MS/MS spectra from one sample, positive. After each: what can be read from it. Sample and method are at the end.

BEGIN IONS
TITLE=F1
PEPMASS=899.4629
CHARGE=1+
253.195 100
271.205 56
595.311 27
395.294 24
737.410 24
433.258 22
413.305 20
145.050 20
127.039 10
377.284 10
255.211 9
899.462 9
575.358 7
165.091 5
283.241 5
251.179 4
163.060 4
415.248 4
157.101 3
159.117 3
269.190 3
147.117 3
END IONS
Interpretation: Fragments: 595.311 C31H47O11+, 271.205 C19H27O+, 253.195 C19H25+. Composition C45H71O18+; not identified further. Class: Steroids and steroid derivatives. tR 4.8 min.

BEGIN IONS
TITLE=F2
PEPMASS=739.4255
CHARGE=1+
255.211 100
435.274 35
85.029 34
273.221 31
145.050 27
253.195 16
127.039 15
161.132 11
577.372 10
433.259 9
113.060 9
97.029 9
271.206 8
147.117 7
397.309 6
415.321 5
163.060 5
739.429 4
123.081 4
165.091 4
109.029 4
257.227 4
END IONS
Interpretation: Peaks explained: 435.274 C25H39O6+, 273.221 C19H29O+, 255.211 C19H27+, 85.029 C4H5O2+. Composition C39H63O13+; not identified further. Class: Steroids and steroid derivatives. tR 4.8 min.

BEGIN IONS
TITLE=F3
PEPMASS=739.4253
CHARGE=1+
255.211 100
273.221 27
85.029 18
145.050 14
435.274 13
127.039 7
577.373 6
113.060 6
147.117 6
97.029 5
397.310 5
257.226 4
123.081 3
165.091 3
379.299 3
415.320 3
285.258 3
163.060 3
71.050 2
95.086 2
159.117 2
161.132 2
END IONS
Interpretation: Fragments: 273.221 C19H29O+, 255.211 C19H27+, 145.050 C6H9O4+, 85.029 C4H5O2+. Composition C39H63O13+; not identified further. Class: Steroids and steroid derivatives. tR 4.9 min.

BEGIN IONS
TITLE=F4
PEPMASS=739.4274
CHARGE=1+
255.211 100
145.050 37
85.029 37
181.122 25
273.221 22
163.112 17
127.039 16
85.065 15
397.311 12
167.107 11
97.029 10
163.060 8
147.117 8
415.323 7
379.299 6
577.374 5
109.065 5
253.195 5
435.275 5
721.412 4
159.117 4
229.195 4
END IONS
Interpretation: Main product ions: 273.221 C19H29O+, 255.211 C19H27+, 181.122 C11H17O2+, 163.112 C11H15O+, 145.050 C6H9O4+, 85.029 C4H5O2+. Composition C39H63O13+; not identified further. Class: Steroids and steroid derivatives. tR 4.7 min.

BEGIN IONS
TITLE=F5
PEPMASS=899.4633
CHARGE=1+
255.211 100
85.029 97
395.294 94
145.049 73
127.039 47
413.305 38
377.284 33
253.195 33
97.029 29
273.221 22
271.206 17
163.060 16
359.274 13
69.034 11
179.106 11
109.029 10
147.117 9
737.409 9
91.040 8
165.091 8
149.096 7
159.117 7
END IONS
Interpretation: Composition C45H71O18+; not identified further. Class: Steroids and steroid derivatives. tR 4.7 min.

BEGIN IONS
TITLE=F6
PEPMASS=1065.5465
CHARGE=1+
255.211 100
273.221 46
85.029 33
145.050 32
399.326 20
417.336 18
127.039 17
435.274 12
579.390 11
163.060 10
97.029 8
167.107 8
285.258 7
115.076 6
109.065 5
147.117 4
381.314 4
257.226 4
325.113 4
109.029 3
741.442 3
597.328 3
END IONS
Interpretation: Main product ions: 417.336 C27H45O3+, 399.326 C27H43O2+, 273.221 C19H29O+, 255.211 C19H27+, 145.050 C6H9O4+, 85.029 C4H5O2+. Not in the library, but it fragments like Shatavarin I (CC(CCC1(O)OC2CC3C4CCC5CC(OC6OC(CO)C(OC7OC(C)C(O)C(O)C7O)C(O)C6OC6OC(CO)C(O)C(O)C6O)CCC5(C)C4CCC3(C)C2C1C)COC1OC(CO)C(O)C(O)C1O) offset by -2.0157 = -H2. So [M+H]+ of C51H84O23. The formula is firmer than the structure. tR 4.8 min.

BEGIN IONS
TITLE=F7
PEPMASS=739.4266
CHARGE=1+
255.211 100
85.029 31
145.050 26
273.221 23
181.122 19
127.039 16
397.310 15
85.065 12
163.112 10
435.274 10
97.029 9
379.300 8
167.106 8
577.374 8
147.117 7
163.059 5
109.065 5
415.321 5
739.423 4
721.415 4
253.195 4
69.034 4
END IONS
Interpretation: Main product ions: 273.221 C19H29O+, 255.211 C19H27+, 145.050 C6H9O4+, 85.029 C4H5O2+. Composition C39H63O13+; not identified further. Class: Steroids and steroid derivatives. tR 4.7 min.

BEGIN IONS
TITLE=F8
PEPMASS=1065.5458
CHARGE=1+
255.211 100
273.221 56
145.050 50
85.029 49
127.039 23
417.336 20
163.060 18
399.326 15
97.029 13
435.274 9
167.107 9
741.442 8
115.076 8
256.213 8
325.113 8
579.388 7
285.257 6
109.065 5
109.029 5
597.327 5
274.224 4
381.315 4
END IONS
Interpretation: Assigned ions: 273.221 C19H29O+, 255.211 C19H27+. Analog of Shatavarin I (CC(CCC1(O)OC2CC3C4CCC5CC(OC6OC(CO)C(OC7OC(C)C(O)C(O)C7O)C(O)C6OC6OC(CO)C(O)C(O)C6O)CCC5(C)C4CCC3(C)C2C1C)COC1OC(CO)C(O)C(O)C1O); mass difference -2.0157, -H2. So [M+H]+ of C51H84O23. The formula is firmer than the structure. tR 4.8 min.

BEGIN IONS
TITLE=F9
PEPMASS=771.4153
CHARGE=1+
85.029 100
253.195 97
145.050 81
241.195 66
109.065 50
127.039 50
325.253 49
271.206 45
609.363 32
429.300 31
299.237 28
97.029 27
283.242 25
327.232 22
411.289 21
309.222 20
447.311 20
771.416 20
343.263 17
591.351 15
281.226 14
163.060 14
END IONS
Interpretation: Fragment formulas: 253.195 C19H25+, 241.195 C18H25+, 145.050 C6H9O4+, 85.029 C4H5O2+. Composition C39H63O15+; not identified further. Class: Steroids and steroid derivatives. tR 4.8 min.

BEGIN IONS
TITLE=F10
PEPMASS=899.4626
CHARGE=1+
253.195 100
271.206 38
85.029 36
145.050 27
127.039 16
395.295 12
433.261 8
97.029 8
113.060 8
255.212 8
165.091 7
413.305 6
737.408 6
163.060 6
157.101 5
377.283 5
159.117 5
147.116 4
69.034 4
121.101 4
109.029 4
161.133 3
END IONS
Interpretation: Main product ions: 271.206 C19H27O+, 253.195 C19H25+, 145.050 C6H9O4+, 85.029 C4H5O2+. Composition C45H71O18+; not identified further. Class: Steroids and steroid derivatives. tR 4.8 min.

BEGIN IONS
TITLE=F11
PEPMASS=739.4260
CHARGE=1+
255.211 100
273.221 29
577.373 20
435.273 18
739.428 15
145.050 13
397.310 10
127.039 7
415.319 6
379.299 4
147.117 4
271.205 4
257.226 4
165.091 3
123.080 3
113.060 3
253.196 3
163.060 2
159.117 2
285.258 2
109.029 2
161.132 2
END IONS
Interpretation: Peaks explained: 577.373 C33H53O8+, 435.273 C25H39O6+, 397.310 C27H41O2+, 273.221 C19H29O+, 255.211 C19H27+, 145.050 C6H9O4+. Composition C39H63O13+; not identified further. Class: Steroids and steroid derivatives. tR 4.9 min.

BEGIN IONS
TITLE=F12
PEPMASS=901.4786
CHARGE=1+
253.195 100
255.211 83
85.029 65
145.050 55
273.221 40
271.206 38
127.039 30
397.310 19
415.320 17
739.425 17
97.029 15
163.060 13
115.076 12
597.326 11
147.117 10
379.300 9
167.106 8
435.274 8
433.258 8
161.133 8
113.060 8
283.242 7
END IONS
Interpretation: Main product ions: 255.211 C19H27+, 253.195 C19H25+. Level 3: related to the [M+H-H2O]+ ion of Protodeltonin, CC(CCC1(O)OC2CC3C4CC=C5CC(OC6OC(CO)C(OC7OC(CO)C(O)C(O)C7O)C(O)C6OC6OC(C)C(O)C(O)C6O)CCC5(C)C4CCC3(C)C2C1C)COC1OC(CO)C(O)C(O)C1O, with -C6H10O4 (-146.0579 Da). That gives C45H73O18+. The formula is firmer than the structure. tR 4.8 min.

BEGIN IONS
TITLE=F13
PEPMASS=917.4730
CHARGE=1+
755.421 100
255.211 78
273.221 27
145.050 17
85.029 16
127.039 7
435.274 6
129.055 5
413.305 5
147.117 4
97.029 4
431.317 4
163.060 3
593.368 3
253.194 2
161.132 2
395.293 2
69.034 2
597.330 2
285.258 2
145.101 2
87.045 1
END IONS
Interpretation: Main product ions: 755.421 C39H63O14+, 273.221 C19H29O+, 255.211 C19H27+, 145.050 C6H9O4+, 127.039 C6H7O3+, 85.029 C4H5O2+. Composition C45H73O19+; not identified further. Class: Steroids and steroid derivatives. tR 4.8 min.

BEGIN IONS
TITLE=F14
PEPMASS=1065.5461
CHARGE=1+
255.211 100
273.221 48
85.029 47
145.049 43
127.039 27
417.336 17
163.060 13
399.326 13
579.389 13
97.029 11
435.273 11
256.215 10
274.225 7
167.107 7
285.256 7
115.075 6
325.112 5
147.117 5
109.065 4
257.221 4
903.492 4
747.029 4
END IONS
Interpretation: Main product ions: 273.221 C19H29O+, 255.211 C19H27+, 85.029 C4H5O2+. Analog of Shatavarin I (CC(CCC1(O)OC2CC3C4CCC5CC(OC6OC(CO)C(OC7OC(C)C(O)C(O)C7O)C(O)C6OC6OC(CO)C(O)C(O)C6O)CCC5(C)C4CCC3(C)C2C1C)COC1OC(CO)C(O)C(O)C1O); mass difference -2.0157, -H2. Likely C51H84O23, observed as [M+H]+. The link is tentative. tR 4.7 min.

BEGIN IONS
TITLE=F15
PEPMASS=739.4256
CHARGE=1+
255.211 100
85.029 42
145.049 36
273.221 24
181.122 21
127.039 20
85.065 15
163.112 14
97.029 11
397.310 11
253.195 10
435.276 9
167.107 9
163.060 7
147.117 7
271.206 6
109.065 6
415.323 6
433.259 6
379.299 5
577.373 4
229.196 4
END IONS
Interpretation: Assigned ions: 255.211 C19H27+, 85.029 C4H5O2+. Composition C39H63O13+; not identified further. Class: Steroids and steroid derivatives. tR 4.8 min.

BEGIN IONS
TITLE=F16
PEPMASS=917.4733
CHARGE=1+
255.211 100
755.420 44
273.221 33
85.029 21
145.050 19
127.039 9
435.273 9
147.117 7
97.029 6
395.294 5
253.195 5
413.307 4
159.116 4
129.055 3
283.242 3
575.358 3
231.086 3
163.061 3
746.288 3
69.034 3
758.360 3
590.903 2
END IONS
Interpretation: Fragments: 755.420 C39H63O14+, 255.211 C19H27+. Composition C45H73O19+; not identified further. Class: Steroids and steroid derivatives. tR 4.8 min.

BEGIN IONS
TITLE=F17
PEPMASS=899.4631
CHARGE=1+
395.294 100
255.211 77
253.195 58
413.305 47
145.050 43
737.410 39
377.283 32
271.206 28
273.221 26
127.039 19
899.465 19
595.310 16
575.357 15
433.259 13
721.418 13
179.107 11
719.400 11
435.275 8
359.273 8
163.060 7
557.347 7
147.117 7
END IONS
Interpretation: Composition C45H71O18+; not identified further. Class: Steroids and steroid derivatives. tR 4.7 min.

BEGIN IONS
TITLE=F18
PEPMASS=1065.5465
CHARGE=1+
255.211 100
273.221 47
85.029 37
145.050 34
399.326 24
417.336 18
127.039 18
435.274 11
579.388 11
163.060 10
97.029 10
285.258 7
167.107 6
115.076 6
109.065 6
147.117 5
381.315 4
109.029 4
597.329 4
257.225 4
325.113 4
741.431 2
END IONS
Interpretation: Fragment formulas: 273.221 C19H29O+, 255.211 C19H27+, 145.050 C6H9O4+, 85.029 C4H5O2+. Level 3: related to the [M+H]+ ion of Shatavarin I, CC(CCC1(O)OC2CC3C4CCC5CC(OC6OC(CO)C(OC7OC(C)C(O)C(O)C7O)C(O)C6OC6OC(CO)C(O)C(O)C6O)CCC5(C)C4CCC3(C)C2C1C)COC1OC(CO)C(O)C(O)C1O, with -H2 (-2.0157 Da). Formula C51H84O23, [M+H]+. The formula is firmer than the structure. tR 4.9 min.

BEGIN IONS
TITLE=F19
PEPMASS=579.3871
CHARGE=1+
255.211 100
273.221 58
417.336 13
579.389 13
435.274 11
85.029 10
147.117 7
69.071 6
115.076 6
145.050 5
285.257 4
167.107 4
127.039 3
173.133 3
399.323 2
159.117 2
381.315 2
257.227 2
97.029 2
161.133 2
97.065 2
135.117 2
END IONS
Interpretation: Fragment formulas: 435.274 C25H39O6+, 273.221 C19H29O+, 255.211 C19H27+, 85.029 C4H5O2+. C33H54O8, seen as [M+H]+. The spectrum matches Timosaponin a1, OC1C(CO)OC(OC2CCC3(C)C(CCC4C3CCC3(C)C4CC4OC5(CCC(C)CO5)C(C)C43)C2)C(O)C1O (MSI level 2). A positional isomer or stereoisomer could give the same spectrum. Class: Steroids and steroid derivatives. tR 4.9 min.

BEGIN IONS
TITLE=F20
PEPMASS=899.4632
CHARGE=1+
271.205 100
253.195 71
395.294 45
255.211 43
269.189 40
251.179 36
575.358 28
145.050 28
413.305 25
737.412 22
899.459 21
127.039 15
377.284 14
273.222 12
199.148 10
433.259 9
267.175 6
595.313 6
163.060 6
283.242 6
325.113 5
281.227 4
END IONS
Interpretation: Assigned ions: 395.294 C27H39O2+, 271.205 C19H27O+, 269.189 C19H25O+, 255.211 C19H27+, 253.195 C19H25+, 251.179 C19H23+. Composition C45H71O18+; not identified further. Class: Steroids and steroid derivatives. tR 4.9 min.

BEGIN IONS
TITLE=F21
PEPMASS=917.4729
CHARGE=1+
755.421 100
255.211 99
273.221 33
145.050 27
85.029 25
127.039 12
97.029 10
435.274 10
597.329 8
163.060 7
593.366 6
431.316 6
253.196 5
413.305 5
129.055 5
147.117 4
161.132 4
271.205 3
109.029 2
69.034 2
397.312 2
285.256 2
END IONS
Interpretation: Peaks explained: 755.421 C39H63O14+, 273.221 C19H29O+, 255.211 C19H27+, 145.050 C6H9O4+. Composition C45H73O19+; not identified further. Class: Steroids and steroid derivatives. tR 4.9 min.

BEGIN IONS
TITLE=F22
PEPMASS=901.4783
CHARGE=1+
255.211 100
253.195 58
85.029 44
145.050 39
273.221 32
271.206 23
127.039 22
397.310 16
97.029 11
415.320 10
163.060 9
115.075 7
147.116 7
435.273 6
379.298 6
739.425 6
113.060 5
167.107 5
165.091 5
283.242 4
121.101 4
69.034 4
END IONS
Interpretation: Fragment formulas: 273.221 C19H29O+, 271.206 C19H27O+, 255.211 C19H27+, 253.195 C19H25+, 145.050 C6H9O4+, 85.029 C4H5O2+. Composition C45H73O18+; not identified further. Class: Steroids and steroid derivatives. tR 4.8 min.

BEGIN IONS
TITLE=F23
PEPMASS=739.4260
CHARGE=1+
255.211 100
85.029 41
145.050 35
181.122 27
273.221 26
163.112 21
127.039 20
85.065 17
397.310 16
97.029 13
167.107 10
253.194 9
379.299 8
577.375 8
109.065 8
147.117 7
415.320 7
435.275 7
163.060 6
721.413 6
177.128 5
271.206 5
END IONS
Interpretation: Peaks explained: 255.211 C19H27+, 85.029 C4H5O2+. Composition C39H63O13+; not identified further. Class: Steroids and steroid derivatives. tR 4.8 min.

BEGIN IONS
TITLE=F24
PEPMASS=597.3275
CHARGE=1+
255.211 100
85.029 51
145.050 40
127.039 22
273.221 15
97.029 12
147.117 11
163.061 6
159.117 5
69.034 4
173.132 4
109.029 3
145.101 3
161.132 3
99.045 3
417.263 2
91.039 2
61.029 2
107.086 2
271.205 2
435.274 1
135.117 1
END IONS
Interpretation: Fragment formulas: 273.221 C19H29O+, 255.211 C19H27+, 145.050 C6H9O4+, 127.039 C6H7O3+, 97.029 C5H5O2+, 85.029 C4H5O2+. Composition C31H49O11+; not identified further. tR 4.9 min.

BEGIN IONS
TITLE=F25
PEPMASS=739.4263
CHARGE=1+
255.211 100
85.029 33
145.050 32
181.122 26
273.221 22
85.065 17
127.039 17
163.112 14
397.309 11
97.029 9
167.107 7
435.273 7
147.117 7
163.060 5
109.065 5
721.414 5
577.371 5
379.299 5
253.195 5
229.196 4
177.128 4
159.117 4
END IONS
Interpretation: Peaks explained: 255.211 C19H27+, 85.029 C4H5O2+. Composition C39H63O13+; not identified further. Class: Steroids and steroid derivatives. tR 4.7 min.

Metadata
Sample origin: Gaultheria procumbens
Instrument: Orbitrap Fusion
Material: stem
Setting: botanical garden, adult live plants
Project: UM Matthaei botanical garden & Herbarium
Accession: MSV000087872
